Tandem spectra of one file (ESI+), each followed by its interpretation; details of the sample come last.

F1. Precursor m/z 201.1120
184.105:0.09;
183.102:0.70 (C10H15O3+ (H2O lost));
165.091:0.35 (C10H13O2+ (2 H2O lost));
155.107:0.33 (C9H15O2+ (CH2O2 lost));
141.091:0.17 (C8H13O2+ (C2H4O2 lost));
137.096:0.24 (C9H13O+ (CH2O2 + H2O lost));
127.075:0.20 (C7H11O2+ (C3H6O2 lost));
125.060:0.15 (C7H9O2+ (C3H8O2 lost));
123.081:0.19 (C8H11O+ (C2H6O3 lost));
99.044:1.00 (C5H7O2+ (C5H10O2 lost));
97.065:0.11 (C6H9O+ (C4H8O3 lost));
95.086:0.15 (C7H11+ (C3H6O4 lost));
93.070:0.09 (C7H9+ (C3H8O4 lost));
81.070:0.09 (C6H9+ (C4H8O4 lost))
Interpretation: Composition C10H17O4+; not identified further. Estimated probability 1.00. RT 94 s.

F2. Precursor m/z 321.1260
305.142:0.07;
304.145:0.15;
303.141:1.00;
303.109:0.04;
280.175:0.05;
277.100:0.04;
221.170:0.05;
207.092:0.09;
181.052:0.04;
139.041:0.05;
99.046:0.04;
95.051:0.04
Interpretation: Unassigned. RT 97 s.

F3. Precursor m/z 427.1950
287.055:0.18;
266.147:0.24;
265.143:1.00 (C15H21O4+ (C6H10O5 lost));
247.137:0.47;
229.126:0.17;
203.106:0.30 (C13H15O2+);
187.112:0.18 (C13H15O+);
175.115:0.15;
175.075:0.34 (C11H11O2+);
161.096:0.15 (C11H13O+);
139.039:0.39 (C7H7O3+);
135.081:0.21 (C9H11O+);
123.044:0.17 (C7H7O2+);
85.029:0.24 (C4H5O2+)
Interpretation: C21H31O9+; most likely C21H30O9 as [M+H]+. No structure assigned. Estimated probability 0.91. RT 97 s.

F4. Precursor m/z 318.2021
318.202:0.25 (C14H28N3O5+ precursor);
300.191:0.19 (C14H26N3O4+ (H2O lost));
282.181:0.06 (C14H24N3O3+ (2 H2O lost));
261.130:0.05;
203.139:0.05 (C9H19N2O3+ (C5H9NO2 lost));
201.106:0.11;
200.103:1.00 (C8H14N3O3+ (C6H14O2 lost));
182.092:0.17;
159.076:0.20 (C6H11N2O3+ (C8H17NO2 lost));
137.071:0.13 (C7H9N2O+ (C7H19NO4 lost));
116.071:0.58 (C5H10NO2+);
115.087:0.05 (C5H11N2O+);
113.071:0.13 (C5H9N2O+);
85.040:0.29 (C3H5N2O+)
Interpretation: Tentative composition C14H28N3O5+. Estimated probability 0.61. RT 102 s.

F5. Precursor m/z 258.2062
258.206:0.76 (C14H28NO3+ precursor);
242.138:0.09;
225.112:0.07;
216.159:0.11 (C11H22NO3+ (C3H6 lost));
198.149:0.17 (C11H20NO2+ (C3H8O lost));
196.133:0.20 (C11H18NO2+ (C3H10O lost));
167.070:0.15;
156.138:0.29 (C9H18NO+ (C5H10O2 lost));
139.075:0.08 (C8H11O2+ (C6H17NO lost));
123.117:0.29 (C9H15+ (C5H13NO3 lost));
102.092:1.00;
99.044:0.09 (C5H7O2+ (C9H21NO lost));
95.049:0.09 (C6H7O+ (C8H21NO2 lost));
81.070:0.08 (C6H9+ (C8H19NO3 lost))
Interpretation: Composition C14H28NO3+; not identified further. Estimated probability 0.99. RT 102 s.

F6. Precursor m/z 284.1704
267.143:0.14 (C11H23O7+ (NH3 lost));
254.090:0.06;
253.086:0.36;
240.152:0.13;
239.149:0.90 (C10H23O6+ (CH3NO lost));
225.091:0.16;
221.060:0.06;
195.123:0.05 (C8H19O5+ (C3H7NO2 lost));
177.112:0.12 (C8H17O4+ (C3H9NO3 lost));
161.060:0.07;
151.096:0.07 (C6H15O4+ (C5H11NO3 lost));
134.089:0.06;
133.086:0.74;
89.060:1.00 (C4H9O2+ (C7H17NO5 lost))
Interpretation: C11H26NO7+; most likely C11H22O7 as [M+NH4]+. No structure assigned. Estimated probability 0.96. RT 107 s.
Ranked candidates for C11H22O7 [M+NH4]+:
0.21 O=COCCOCCOCCOCCOCCO (in silico)
0.79 other

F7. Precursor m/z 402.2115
402.212:0.48 (C19H32NO8+ precursor);
228.123:0.04 (C11H18NO4+ (C8H14O4 lost));
203.111:0.12;
202.107:1.00 (C9H16NO4+);
162.076:0.05 (C6H12NO4+);
145.049:0.21 (C6H9O4+);
139.039:0.15 (C7H7O3+);
123.117:0.25 (C9H15+);
84.081:0.04 (C5H10N+);
81.070:0.06 (C6H9+)
Interpretation: C19H32NO8+; most likely C19H31NO8 as [M+H]+. No structure assigned. Estimated probability 0.92. RT 107 s.
Ranked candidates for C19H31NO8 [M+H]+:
0.21 CC1(C)CC(OC(=O)CCC(=O)O)CC(C)(C)N1CCOC(=O)CCC(=O)O (in silico)
0.79 other

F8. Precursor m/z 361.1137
199.060:0.04 (C9H11O5+ (C6H10O5 lost));
182.053:0.12;
181.049:1.00 (C9H9O4+ (C6H12O6 lost));
167.070:0.26 (C9H11O3+ (C6H10O7 lost));
165.091:0.04 (C10H13O2+ (C5H8O8 lost));
155.070:0.04 (C8H11O3+);
123.044:0.07 (C7H7O2+)
Interpretation: C15H21O10+; most likely C15H20O10 as [M+H]+. No structure assigned. Estimated probability 0.99. RT 109 s.
Ranked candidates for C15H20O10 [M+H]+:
0.32 COc1cc(C(=O)OCC2OC(O)C(O)C(O)C2O)cc(OC)c1O
0.05 COc1cc(C(=O)C2(O)OC(CO)C(O)C(O)C2O)cc(OC)c1O
0.03 COc1cc(C(=O)OCC(O)C(O)C(O)C(O)C=O)cc(OC)c1O (in silico)
0.60 other

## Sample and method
Source given for the study: environmental samples
Mass spectrometer: Q-Exactive
Preparation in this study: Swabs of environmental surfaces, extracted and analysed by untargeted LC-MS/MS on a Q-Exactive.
Setting: human habitat
Material: environmental swab
Study: MS Human Habitat Group 2
Tags: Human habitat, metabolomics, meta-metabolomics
